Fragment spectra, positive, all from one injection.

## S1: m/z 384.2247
- above 10% of base peak: 384.2250 [C17H30N5O5+ precursor], 366.2139 [C17H28N5O4+], 340.1869 [C16H26N3O5+], 322.1763 [C16H24N3O4+], 276.1706 [C15H22N3O2+], 243.1341 [C11H19N2O4+], 225.1236 [C11H17N2O3+], 197.1285 [C10H17N2O2+], 180.1019 [C10H14NO2+], 175.1191 [C6H15N4O2+], 164.1071 [C10H14NO+], 156.0768 [C6H10N3O2+], 129.1023, 120.0808, 116.0706 [C5H10NO2+], 114.1026 [C5H12N3+], 110.0714 [C5H8N3+]
- below 10%: 162.0914 [C10H12NO+]
Assignment: Best ion formula, uncertain: C17H30N5O5+. This ion alone may not settle the call. Estimated probability 0.72. RT 1.7 min.

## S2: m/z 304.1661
- above 10% of base peak: 304.1658 [C16H22N3O3+ precursor], 263.1392 [C14H19N2O3+], 205.0973 [C11H13N2O2+], 200.1282 [C10H18NO3+], 188.0707 [C11H10NO2+], 112.0758 [C6H10NO+]
- below 10%: 287.1389 [C16H19N2O3+], 259.1443 [C15H19N2O2+], 235.1442 [C13H19N2O2+], 208.0970 [C11H14NO3+], 206.1008, 189.0741, 146.0812 [C6H12NO3+], 136.0758 [C8H10NO+], 132.1020 [C6H14NO2+], 127.0866 [C6H11N2O+], 120.0809, 116.0707 [C5H10NO2+]
Assignment: C16H22N3O3+ fits the precursor and fragments; [M+H]+ of C16H21N3O3. Structure not assigned. RT 2.1 min.

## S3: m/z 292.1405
- above 10% of base peak: 292.1406 [C13H18N5O3+ precursor], 248.1508 [C12H18N5O+], 219.1242 [C11H15N4O+], 136.0619 [C5H6N5+]
- below 10%: 274.1292 [C13H16N5O2+], 249.1543, 230.1397 [C12H16N5+], 228.1234, 204.1382, 192.0865, 191.0816 [C10H11N2O2+], 188.0707 [C11H10NO2+], 164.0568, 150.0918 [C9H12NO+], 132.1020, 130.0865, 129.1023, 120.0809
Assignment: Best ion formula, uncertain: C13H18N5O3+. Estimated probability 0.54. RT 2.2 min.
Structure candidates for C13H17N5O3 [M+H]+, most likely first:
  CCC(O)C1=CC(n2cnc3c(N)ncnc32)C(O)C1O, p=0.20
  other, p=0.80

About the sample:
Organism: Pseudomonas sp. GM60
Mass spectrometer: Q Exactive
This injection: extract: methanol-water (1:1); strain: Pseudomonas sp. GM60; medium: R2A; material: culture supernatant; method: C18 reverse phase, positive mode, Q Exactive
Title: Populus trees 153 microbial isolates
Repository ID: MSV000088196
